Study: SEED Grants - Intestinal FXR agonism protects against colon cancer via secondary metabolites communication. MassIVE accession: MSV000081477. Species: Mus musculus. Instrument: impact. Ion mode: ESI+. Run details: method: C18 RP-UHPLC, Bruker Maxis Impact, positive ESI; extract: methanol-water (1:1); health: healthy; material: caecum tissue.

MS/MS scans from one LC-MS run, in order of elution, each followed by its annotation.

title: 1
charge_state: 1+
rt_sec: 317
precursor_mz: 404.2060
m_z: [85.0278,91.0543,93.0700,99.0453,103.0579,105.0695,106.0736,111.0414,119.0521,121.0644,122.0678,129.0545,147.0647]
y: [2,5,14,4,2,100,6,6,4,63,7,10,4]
C22H30NO6+; most likely C22H26O6 as [M+NH4]+. No structure assigned. Estimated probability 0.94.
Annotated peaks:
  129.0545 C6H9O3+
  121.0644 C8H9O+
  105.0695 C8H9+
  93.0700 C7H9+
  91.0543 C7H7+
Chance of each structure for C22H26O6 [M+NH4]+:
  Cc1ccc(C2OC3COC(c4ccc(C)cc4)OC3C(C(O)CO)O2)cc1 0.47
  Cc1ccc(C2OCC(C(O)C(O)C3COC(c4ccc(C)cc4)O3)O2)cc1 0.09
  Cc1ccccc1C1OC2COC(c3ccccc3C)OC2C(C(O)CO)O1 0.04
  Cc1ccc(C2OCC(C3OC(c4ccc(C)cc4)OC3C(O)CO)O2)cc1 0.03
  not listed 0.37

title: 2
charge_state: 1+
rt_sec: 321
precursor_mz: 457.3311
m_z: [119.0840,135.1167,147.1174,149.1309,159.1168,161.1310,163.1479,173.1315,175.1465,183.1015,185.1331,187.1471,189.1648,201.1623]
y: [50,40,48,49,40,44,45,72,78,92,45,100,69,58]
Ion formula C29H45O4+; adduct and structure open. Estimated probability 0.93.
Annotated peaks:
  201.1623 C15H21+
  187.1471 C14H19+
  183.1015 C10H15O3+
  173.1315 C13H17+
  163.1479 C12H19+
  161.1310 C12H17+
  159.1168 C12H15+
  135.1167 C10H15+
Chance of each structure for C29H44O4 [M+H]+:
  30-Norhederagenin, C=C1CCC2(C(=O)O)CCC3(C)C(=CCC4C5(C)CCC(O)C(C)(CO)C5CCC43C)C2C1 0.18
  not listed 0.82

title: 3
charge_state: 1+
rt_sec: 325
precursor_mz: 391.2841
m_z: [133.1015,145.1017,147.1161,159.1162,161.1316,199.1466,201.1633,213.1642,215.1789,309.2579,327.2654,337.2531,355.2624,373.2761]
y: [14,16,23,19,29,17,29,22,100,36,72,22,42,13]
Level 2: 12-Ketolithocholic acid | C24H38O4 | [M+H]+ | CC(CCC(=O)O)C1CCC2C3CCC4CC(O)CCC4(C)C3CC(=O)C12C.
Annotated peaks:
  355.2624 C24H35O2+
  337.2531 C24H33O+
  309.2579 C23H33+
  215.1789 C16H23+
  213.1642 C16H21+
  201.1633 C15H21+
  161.1316 C12H17+
  159.1162 C12H15+
  147.1161 C11H15+
  145.1017 C11H13+
  133.1015 C10H13+

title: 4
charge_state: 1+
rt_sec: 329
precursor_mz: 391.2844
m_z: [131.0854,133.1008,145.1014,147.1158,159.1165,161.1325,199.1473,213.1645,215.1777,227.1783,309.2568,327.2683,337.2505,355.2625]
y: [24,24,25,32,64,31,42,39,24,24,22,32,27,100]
C24H39O4+; most likely C24H38O4 as [M+H]+. No structure assigned. Likely class: Steroids and steroid derivatives. Estimated probability 0.78.
Annotated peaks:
  355.2625 C24H35O2+
  337.2505 C24H33O+
  327.2683 C23H35O+
  309.2568 C23H33+
  227.1783 C17H23+
  199.1473 C15H19+
  161.1325 C12H17+
  159.1165 C12H15+
  147.1158 C11H15+
  145.1014 C11H13+
  133.1008 C10H13+
  131.0854 C10H11+
Chance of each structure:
  CC(CCC(=O)O)C1CCC2C3CC(=O)C4CC(O)CCC4(C)C3CCC12C as [M+H]+ 0.16
  3beta,7beta-Dihydroxychol-5-en-24-oic Acid, CC(CCC(=O)O)C1CCC2C3C(O)C=C4CC(O)CCC4(C)C3CCC12C as [M+H]+ 0.06
  Muricholic acid, CC(CCC(=O)O)C1CCC2C3C(O)C(O)C4CC(O)CCC4(C)C3CCC12C as [M+H-H2O]+ 0.04
  12alpha-hydroxy-3-oxo-5beta-cholan-24-oate, CC(CCC(=O)O)C1CCC2C3CCC4CC(=O)CCC4(C)C3CC(O)C12C as [M+H]+ 0.04
  not listed 0.70

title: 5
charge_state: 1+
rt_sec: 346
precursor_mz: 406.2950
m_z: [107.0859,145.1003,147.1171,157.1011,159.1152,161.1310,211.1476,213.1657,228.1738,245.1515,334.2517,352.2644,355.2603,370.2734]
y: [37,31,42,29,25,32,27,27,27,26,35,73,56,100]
Ion formula C24H40NO4+; adduct and structure open. Likely class: Steroids and steroid derivatives. Estimated probability 0.96.
Annotated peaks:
  370.2734 C24H36NO2+
  334.2517 C24H32N+
  228.1738 C16H22N+
  211.1476 C16H19+
  161.1310 C12H17+
  157.1011 C12H13+
  147.1171 C11H15+
  145.1003 C11H13+
  107.0859 C8H11+
Chance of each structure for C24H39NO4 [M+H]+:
  CC(CCC(=O)O)C1CCC2C3CCC4CC(O)CCC4(C)C3CC(=O)NC12C 0.15
  CC(CCC(=O)O)C1CCC2C3C(=NO)CC4CC(O)CCC4(C)C3CCC12C 0.09
  CC(CCN=C=O)C1CCC2C3C(O)CC4CC(O)CCC4(C)C3CC(O)C12C 0.06
  not listed 0.70

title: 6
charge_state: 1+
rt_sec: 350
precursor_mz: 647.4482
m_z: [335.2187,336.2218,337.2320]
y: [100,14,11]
Ion formula C36H64NaO8+; adduct and structure open. Estimated probability 0.98.
Annotated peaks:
  335.2187 C18H32NaO4+

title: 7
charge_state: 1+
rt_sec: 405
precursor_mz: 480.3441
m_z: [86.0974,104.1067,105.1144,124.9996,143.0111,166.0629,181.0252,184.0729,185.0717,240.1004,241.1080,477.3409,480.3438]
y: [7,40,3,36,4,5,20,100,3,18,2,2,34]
Ion formula C24H51NO6P+; adduct and structure open. Likely class: Glycerophospholipids. Estimated probability 1.00.
Annotated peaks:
  480.3438 precursor
  184.0729 C5H15NO4P+
  181.0252 C5H10O5P+
  166.0629 C5H13NO3P+
  124.9996 C2H6O4P+
  104.1067 C5H14NO+

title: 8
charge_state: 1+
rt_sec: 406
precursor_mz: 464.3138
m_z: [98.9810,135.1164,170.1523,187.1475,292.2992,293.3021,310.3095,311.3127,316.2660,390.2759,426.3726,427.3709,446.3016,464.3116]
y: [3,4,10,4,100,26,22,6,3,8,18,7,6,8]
C23H47NO6P+; most likely C23H46NO6P as [M+H]+. No structure assigned. Likely class: Glycerophospholipids. Estimated probability 0.95.
Annotated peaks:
  464.3116 precursor
  446.3016 C23H45NO5P+
  390.2759 C20H41NO4P+
  310.3095 C20H40NO+
  292.2992 C20H38N+
  187.1475 C14H19+
  135.1164 C10H15+
Chance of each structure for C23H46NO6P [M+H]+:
  CCCCCC=CCC=CCCCCCCCCNCCOP(=O)(O)OCC(O)CO (in silico) 0.14
  not listed 0.86

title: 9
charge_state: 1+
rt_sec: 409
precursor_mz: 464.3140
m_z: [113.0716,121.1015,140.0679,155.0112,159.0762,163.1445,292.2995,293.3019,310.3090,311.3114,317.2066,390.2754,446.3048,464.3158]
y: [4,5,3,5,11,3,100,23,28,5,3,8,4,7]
C23H47NO6P+; most likely C23H46NO6P as [M+H]+. No structure assigned. Likely class: Glycerophospholipids. Estimated probability 0.95.
Annotated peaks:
  464.3158 precursor
  390.2754 C20H41NO4P+
  310.3090 C20H40NO+
  292.2995 C20H38N+
  121.1015 C9H13+
Chance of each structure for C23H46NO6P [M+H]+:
  CCCCCC=CCC=CCCCCCCCCNCCOP(=O)(O)OCC(O)CO (in silico) 0.14
  not listed 0.86

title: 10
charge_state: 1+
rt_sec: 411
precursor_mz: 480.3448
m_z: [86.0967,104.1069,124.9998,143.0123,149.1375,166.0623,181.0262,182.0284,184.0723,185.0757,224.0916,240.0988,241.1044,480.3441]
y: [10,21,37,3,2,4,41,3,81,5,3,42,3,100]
Ion formula C24H51NO6P+; adduct and structure open. Likely class: Glycerophospholipids. Estimated probability 1.00.
Annotated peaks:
  480.3441 precursor
  240.0988 C8H19NO5P+
  184.0723 C5H15NO4P+
  181.0262 C5H10O5P+
  166.0623 C5H13NO3P+
  124.9998 C2H6O4P+
  104.1069 C5H14NO+
  86.0967 C5H12N+

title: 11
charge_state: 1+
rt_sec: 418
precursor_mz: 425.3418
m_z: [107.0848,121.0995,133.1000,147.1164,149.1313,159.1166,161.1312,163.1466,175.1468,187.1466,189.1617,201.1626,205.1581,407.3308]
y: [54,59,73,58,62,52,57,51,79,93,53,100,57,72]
Ion formula C29H45O2+; adduct and structure open. Estimated probability 1.00.
Annotated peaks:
  407.3308 C29H43O+
  205.1581 C14H21O+
  201.1626 C15H21+
  187.1466 C14H19+
  175.1468 C13H19+
  161.1312 C12H17+
  159.1166 C12H15+
  149.1313 C11H17+
  147.1164 C11H15+
  133.1000 C10H13+
  107.0848 C8H11+

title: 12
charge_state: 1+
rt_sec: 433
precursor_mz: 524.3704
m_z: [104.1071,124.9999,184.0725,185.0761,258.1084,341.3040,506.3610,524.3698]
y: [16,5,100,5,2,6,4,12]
lysophosphatidylcholine; LPC 18:0; C26H54NO7P; [M+H]+.
Annotated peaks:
  524.3698 precursor
  506.3610 C26H53NO6P+
  341.3040 C21H41O3+
  184.0725 C5H15NO4P+
  124.9999 C2H6O4P+
  104.1071 C5H14NO+

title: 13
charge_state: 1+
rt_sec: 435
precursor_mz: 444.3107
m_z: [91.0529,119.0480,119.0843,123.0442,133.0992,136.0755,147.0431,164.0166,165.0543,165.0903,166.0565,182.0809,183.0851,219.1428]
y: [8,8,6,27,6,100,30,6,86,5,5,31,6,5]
C27H41NO4, [M+H]+: FA 18:2 amide of tyrosine or an isomer (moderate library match). Double-bond position and branching are not determined. Belongs to N-acyl amide.
Annotated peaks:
  182.0809 C9H12NO3+
  165.0543 C9H9O3+
  147.0431 C9H7O2+
  136.0755 C8H10NO+
  123.0442 C7H7O2+
  119.0843 C9H11+
  119.0480 C8H7O+

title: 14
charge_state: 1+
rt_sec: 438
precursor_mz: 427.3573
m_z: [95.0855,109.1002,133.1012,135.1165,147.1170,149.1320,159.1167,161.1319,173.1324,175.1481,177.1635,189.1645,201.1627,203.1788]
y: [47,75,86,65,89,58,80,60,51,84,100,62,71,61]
Ion formula C29H47O2+; adduct and structure open. Estimated probability 1.00.
Annotated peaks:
  203.1788 C15H23+
  201.1627 C15H21+
  177.1635 C13H21+
  175.1481 C13H19+
  173.1324 C13H17+
  161.1319 C12H17+
  159.1167 C12H15+
  149.1320 C11H17+
  147.1170 C11H15+
  135.1165 C10H15+
  133.1012 C10H13+
  109.1002 C8H13+
  95.0855 C7H11+

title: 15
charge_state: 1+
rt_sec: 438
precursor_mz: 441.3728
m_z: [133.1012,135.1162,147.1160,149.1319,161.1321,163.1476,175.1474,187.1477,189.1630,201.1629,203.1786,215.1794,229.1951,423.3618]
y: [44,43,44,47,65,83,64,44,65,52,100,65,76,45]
[M+H]+, C30H48O2, C1=CC2(C)CCC3(C)C(=CCC4C5(C)CCC(O)C(C)(CO)C5CCC43C)C2CC1(C)C, Soyaspongenol C [level 2].
Annotated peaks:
  423.3618 C30H47O+
  229.1951 C17H25+
  215.1794 C16H23+
  203.1786 C15H23+
  201.1629 C15H21+
  189.1630 C14H21+
  187.1477 C14H19+
  175.1474 C13H19+
  163.1476 C12H19+
  161.1321 C12H17+
  149.1319 C11H17+
  147.1160 C11H15+
  135.1162 C10H15+
  133.1012 C10H13+

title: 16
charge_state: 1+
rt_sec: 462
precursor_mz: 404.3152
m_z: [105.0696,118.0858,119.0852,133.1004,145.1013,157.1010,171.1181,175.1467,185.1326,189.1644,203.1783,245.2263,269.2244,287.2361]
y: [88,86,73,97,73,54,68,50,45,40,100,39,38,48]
C25H42NO3+; most likely C25H41NO3 as [M+H]+. No structure assigned. Likely class: Carboxylic acids and derivatives. Estimated probability 0.96.
Annotated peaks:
  287.2361 C20H31O+
  269.2244 C20H29+
  245.2263 C18H29+
  203.1783 C15H23+
  185.1326 C14H17+
  175.1467 C13H19+
  157.1010 C12H13+
  145.1013 C11H13+
  133.1004 C10H13+
  119.0852 C9H11+
  118.0858 C5H12NO2+
  105.0696 C8H9+

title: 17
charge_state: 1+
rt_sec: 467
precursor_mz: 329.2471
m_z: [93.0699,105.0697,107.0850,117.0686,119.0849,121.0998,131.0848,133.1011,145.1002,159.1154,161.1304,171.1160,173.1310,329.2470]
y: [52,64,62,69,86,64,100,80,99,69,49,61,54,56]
Ion formula C22H33O2+; adduct and structure open. Likely class: Fatty Acyls. Estimated probability 1.00.
Annotated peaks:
  329.2470 precursor
  173.1310 C13H17+
  171.1160 C13H15+
  159.1154 C12H15+
  145.1002 C11H13+
  133.1011 C10H13+
  131.0848 C10H11+
  119.0849 C9H11+
  117.0686 C9H9+
  107.0850 C8H11+
  105.0697 C8H9+
  93.0699 C7H9+

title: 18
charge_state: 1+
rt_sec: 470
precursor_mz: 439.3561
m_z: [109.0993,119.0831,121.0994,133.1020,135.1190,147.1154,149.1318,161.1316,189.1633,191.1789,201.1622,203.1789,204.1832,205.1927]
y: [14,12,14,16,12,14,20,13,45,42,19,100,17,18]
Ion formula C30H47O2+; adduct and structure open. Likely class: Prenol lipids. Estimated probability 1.00.
Annotated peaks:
  203.1789 C15H23+
  191.1789 C14H23+
  189.1633 C14H21+
  161.1316 C12H17+
  149.1318 C11H17+

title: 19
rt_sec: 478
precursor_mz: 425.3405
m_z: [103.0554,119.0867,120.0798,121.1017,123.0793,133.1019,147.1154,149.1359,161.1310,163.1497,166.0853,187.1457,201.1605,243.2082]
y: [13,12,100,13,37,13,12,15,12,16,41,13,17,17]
No confident match or formula.

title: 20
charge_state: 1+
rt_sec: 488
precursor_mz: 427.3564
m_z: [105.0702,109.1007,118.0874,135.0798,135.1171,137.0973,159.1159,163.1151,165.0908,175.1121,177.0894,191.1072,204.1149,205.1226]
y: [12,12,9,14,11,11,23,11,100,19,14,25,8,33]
Ion formula C29H47O2+; adduct and structure open. Estimated probability 0.91.
Annotated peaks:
  205.1226 C13H17O2+
  175.1121 C12H15O+
  165.0908 C10H13O2+
  159.1159 C12H15+
  135.1171 C10H15+
  135.0798 C9H11O+
  109.1007 C8H13+
  105.0702 C8H9+

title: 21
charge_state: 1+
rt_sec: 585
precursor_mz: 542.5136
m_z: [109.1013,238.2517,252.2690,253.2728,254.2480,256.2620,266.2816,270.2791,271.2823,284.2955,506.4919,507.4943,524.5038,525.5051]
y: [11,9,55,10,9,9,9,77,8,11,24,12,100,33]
C33H68NO4+; most likely C33H67NO4 as [M+H]+. No structure assigned. Likely class: Sphingolipids. Estimated probability 0.95.
Annotated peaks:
  524.5038 C33H66NO3+
  506.4919 C33H64NO2+
  270.2791 C17H36NO+
  256.2620 C16H34NO+
  254.2480 C16H32NO+
  252.2690 C17H34N+
  238.2517 C16H32N+
  109.1013 C8H13+

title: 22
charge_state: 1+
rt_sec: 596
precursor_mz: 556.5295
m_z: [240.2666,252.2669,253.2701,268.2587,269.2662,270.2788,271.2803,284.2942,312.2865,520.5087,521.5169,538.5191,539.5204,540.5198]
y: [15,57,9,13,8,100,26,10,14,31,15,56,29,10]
C34H70NO4+; most likely C34H69NO4 as [M+H]+. No structure assigned. Estimated probability 0.97.
Annotated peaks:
  538.5191 C34H68NO3+
  520.5087 C34H66NO2+
  284.2942 C18H38NO+
  270.2788 C17H36NO+
  252.2669 C17H34N+

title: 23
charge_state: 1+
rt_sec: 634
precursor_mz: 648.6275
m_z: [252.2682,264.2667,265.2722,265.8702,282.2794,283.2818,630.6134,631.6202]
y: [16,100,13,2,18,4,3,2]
ceramide; Cer 18:1;O2/24:1; C42H81NO3; [M+H]+.
Annotated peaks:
  282.2794 C18H36NO+
  264.2667 C18H34N+
  252.2682 C17H34N+
